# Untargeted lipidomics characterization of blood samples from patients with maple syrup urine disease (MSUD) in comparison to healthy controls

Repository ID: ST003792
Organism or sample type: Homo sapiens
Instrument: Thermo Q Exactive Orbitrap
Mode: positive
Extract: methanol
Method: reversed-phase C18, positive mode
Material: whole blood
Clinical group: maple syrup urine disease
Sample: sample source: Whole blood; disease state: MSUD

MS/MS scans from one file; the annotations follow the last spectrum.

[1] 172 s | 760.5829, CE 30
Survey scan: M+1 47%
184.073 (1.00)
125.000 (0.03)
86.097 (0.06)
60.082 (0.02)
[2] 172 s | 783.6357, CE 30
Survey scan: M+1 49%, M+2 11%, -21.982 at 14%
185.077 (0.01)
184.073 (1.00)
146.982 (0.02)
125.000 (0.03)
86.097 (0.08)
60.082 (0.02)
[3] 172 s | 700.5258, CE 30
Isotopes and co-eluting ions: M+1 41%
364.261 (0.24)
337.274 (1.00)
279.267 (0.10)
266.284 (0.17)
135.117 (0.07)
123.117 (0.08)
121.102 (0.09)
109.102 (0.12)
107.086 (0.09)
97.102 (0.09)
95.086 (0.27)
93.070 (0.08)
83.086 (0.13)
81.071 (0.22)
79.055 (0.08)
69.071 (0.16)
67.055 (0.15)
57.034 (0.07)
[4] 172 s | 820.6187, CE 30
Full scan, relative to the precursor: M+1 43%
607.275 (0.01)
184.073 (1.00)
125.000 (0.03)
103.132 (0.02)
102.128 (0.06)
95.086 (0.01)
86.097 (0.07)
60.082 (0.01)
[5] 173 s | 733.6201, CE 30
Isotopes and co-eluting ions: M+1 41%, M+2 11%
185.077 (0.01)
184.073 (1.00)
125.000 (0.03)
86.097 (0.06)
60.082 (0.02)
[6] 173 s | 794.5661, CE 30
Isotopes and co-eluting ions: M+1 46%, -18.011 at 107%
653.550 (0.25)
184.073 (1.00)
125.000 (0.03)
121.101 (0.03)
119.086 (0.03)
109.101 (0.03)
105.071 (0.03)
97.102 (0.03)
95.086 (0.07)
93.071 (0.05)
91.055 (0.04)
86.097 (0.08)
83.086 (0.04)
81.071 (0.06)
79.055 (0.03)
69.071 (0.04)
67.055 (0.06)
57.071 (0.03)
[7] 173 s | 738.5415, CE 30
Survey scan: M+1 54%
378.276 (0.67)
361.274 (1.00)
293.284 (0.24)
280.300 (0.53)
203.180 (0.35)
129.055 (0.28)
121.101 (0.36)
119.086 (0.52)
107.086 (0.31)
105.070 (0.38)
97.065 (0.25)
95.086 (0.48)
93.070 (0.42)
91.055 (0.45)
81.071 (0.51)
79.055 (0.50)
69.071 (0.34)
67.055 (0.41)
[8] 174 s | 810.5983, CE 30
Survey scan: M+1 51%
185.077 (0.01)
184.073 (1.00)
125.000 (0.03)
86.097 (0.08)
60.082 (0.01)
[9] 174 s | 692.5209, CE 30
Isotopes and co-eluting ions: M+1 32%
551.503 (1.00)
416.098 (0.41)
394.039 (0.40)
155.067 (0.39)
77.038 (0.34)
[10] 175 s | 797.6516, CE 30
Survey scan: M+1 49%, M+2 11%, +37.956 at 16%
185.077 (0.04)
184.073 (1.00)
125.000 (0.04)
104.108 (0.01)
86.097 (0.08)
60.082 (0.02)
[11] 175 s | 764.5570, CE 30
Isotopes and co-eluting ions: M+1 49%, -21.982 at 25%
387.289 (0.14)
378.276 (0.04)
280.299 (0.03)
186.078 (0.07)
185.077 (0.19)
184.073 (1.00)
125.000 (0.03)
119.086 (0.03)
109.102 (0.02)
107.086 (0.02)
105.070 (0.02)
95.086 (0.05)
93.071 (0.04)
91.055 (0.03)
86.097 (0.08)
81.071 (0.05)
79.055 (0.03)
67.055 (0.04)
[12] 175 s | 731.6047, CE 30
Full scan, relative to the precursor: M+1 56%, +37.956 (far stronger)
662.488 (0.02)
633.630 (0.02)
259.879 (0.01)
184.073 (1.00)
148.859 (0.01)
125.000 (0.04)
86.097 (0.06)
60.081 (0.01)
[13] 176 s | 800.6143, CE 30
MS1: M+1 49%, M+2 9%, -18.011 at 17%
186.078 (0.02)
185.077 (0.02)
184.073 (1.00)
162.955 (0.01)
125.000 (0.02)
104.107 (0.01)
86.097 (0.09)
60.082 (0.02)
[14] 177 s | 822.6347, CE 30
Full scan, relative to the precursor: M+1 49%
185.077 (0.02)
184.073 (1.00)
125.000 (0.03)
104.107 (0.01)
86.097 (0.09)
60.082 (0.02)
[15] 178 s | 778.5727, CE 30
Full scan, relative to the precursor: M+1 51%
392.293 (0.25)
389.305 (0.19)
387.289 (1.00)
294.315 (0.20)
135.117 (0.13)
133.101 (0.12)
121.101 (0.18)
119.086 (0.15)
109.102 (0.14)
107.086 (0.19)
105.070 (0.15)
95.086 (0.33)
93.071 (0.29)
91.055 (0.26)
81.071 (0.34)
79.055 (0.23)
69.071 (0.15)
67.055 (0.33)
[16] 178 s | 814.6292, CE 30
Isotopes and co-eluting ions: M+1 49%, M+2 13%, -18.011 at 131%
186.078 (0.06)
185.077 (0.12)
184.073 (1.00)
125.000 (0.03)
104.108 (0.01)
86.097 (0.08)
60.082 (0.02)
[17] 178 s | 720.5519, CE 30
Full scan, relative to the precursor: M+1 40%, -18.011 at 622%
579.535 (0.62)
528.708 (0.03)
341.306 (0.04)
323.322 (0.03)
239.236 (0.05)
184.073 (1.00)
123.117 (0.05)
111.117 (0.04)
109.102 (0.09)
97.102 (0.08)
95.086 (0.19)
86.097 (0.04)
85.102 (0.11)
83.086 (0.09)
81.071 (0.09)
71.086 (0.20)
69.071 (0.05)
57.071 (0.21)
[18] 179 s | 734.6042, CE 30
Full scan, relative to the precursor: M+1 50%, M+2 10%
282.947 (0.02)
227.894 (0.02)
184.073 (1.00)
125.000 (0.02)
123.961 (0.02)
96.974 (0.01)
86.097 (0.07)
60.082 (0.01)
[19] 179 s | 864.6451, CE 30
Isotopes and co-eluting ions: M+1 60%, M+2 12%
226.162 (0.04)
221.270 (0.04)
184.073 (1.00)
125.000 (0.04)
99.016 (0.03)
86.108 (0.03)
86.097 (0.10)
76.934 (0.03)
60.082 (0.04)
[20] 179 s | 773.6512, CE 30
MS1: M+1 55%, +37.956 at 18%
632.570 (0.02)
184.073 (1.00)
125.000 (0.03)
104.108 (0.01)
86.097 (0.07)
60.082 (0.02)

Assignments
1 (760.5829): C42H83NO8P+; most likely C42H82NO8P as [M+H]+. No structure assigned.
Fragment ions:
  184.073: C5H15NO4P+
  86.097: C5H12N+
2 (783.6357): [M+H]+ of SM 40:3;O2, C45H87N2O6P (rule-based lipid annotation). Sum composition; the individual chains are not resolved.
Fragment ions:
  184.073: C5H15NO4P+
  86.097: C5H12N+
3 (700.5258): The ion is C39H75NO7P+.
Fragment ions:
  364.261: C22H36O4+•
  337.274: C21H37O3+
  266.284: C18H36N+
  135.117: C10H15+
  123.117: C9H15+
  121.102: C9H13+
  109.102: C8H13+
  107.086: C8H11+
  97.102: C7H13+
  95.086: C7H11+
  93.070: C7H9+
  83.086: C6H11+
  81.071: C6H9+
  79.055: C6H7+
  69.071: C5H9+
  67.055: C5H7+
  57.034: C3H5O+
4 (820.6187): Level 3: PC O-40:6 | C48H86NO7P | [M+H]+. Sum composition; the individual chains are not resolved.
Fragment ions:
  184.073: C5H15NO4P+
  102.128: C6H16N+
  86.097: C5H12N+
5 (733.6201): SM 36:0;O2, C41H85N2O6P, [M+H]+; sphingomyelin by its class-specific fragments.
Fragment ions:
  184.073: C5H15NO4P+
  86.097: C5H12N+
6 (794.5661): The ion is C45H81NO8P+.
Fragment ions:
  184.073: C5H15NO4P+
  95.086: C7H11+
  93.071: C7H9+
  91.055: C7H7+
  86.097: C5H12N+
  83.086: C6H11+
  81.071: C6H9+
  69.071: C5H9+
  67.055: C5H7+
7 (738.5415): The ion is C42H77NO7P+.
Fragment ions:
  378.276: C23H38O4+•
  361.274: C23H37O3+
  293.284: C20H37O+
  280.300: C19H38N+
  203.180: C15H23+
  129.055: C6H9O3+
  121.101: C9H13+
  119.086: C9H11+
  107.086: C8H11+
  105.070: C8H9+
  97.065: C6H9O+
  95.086: C7H11+
  93.070: C7H9+
  91.055: C7H7+
  81.071: C6H9+
  79.055: C6H7+
  69.071: C5H9+
  67.055: C5H7+
8 (810.5983): [M+H]+ of PC 38:4, C46H84NO8P (rule-based lipid annotation). Sum composition; the individual chains are not resolved.
Fragment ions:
  184.073: C5H15NO4P+
  86.097: C5H12N+
9 (692.5209): [M+H]+ of PE 32:0, C37H74NO8P (rule-based lipid annotation).
Fragment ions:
  551.503: C35H67O4+
10 (797.6516): The ion is C46H90N2O6P+. Class: Sphingolipids.
Fragment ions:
  184.073: C5H15NO4P+
  86.097: C5H12N+
11 (764.5570): Lipid: PC O-36:6 (C44H78NO7P, [M+H]+). Only the total of carbons and double bonds is known.
Fragment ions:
  184.073: C5H15NO4P+
  95.086: C7H11+
  86.097: C5H12N+
  81.071: C6H9+
  67.055: C5H7+
12 (731.6047): sphingomyelin; SM 36:1;O2; C41H83N2O6P; [M+H]+. Only the total of carbons and double bonds is known.
Fragment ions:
  184.073: C5H15NO4P+
  86.097: C5H12N+
13 (800.6143): The ion is C45H87NO8P+.
Fragment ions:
  184.073: C5H15NO4P+
  86.097: C5H12N+
14 (822.6347): Lipid: PC O-40:5 (C48H88NO7P, [M+H]+).
Fragment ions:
  184.073: C5H15NO4P+
  86.097: C5H12N+
15 (778.5727): C45H81NO7P+; most likely C45H80NO7P as [M+H]+. No structure assigned.
Fragment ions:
  392.293: C20H43NO4P+
  389.305: C25H41O3+
  387.289: C25H39O3+
  135.117: C10H15+
  133.101: C10H13+
  121.101: C9H13+
  119.086: C9H11+
  109.102: C8H13+
  107.086: C8H11+
  105.070: C8H9+
  95.086: C7H11+
  93.071: C7H9+
  91.055: C7H7+
  81.071: C6H9+
  79.055: C6H7+
  69.071: C5H9+
  67.055: C5H7+
16 (814.6292): PC 38:2, C46H88NO8P, [M+H]+; phosphatidylcholine by its class-specific fragments.
Fragment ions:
  186.078: C8H12NO4+
  184.073: C5H15NO4P+
  86.097: C5H12N+
17 (720.5519): The ion is C39H79NO8P+.
Fragment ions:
  579.535: C37H71O4+
  341.306: C21H41O3+
  184.073: C5H15NO4P+
  123.117: C9H15+
  109.102: C8H13+
  97.102: C7H13+
  95.086: C7H11+
  86.097: C5H12N+
  85.102: C6H13+
  83.086: C6H11+
  81.071: C6H9+
  71.086: C5H11+
  69.071: C5H9+
  57.071: C4H9+
18 (734.6042): Lipid: PC O-33:0 (C41H84NO7P, [M+H]+). Only the total of carbons and double bonds is known.
Fragment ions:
  184.073: C5H15NO4P+
  86.097: C5H12N+
19 (864.6451): Level 3: PC 42:5 | C50H90NO8P | [M+H]+. Only the total of carbons and double bonds is known.
Fragment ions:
  184.073: C5H15NO4P+
  125.000: C2H6O4P+
  86.097: C5H12N+
20 (773.6512): Fragments are those of a sphingomyelin. Mass fits SM 39:1;O2, C44H89N2O6P, as [M+H]+. Sum composition; the individual chains are not resolved.
Fragment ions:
  184.073: C5H15NO4P+
  86.097: C5H12N+
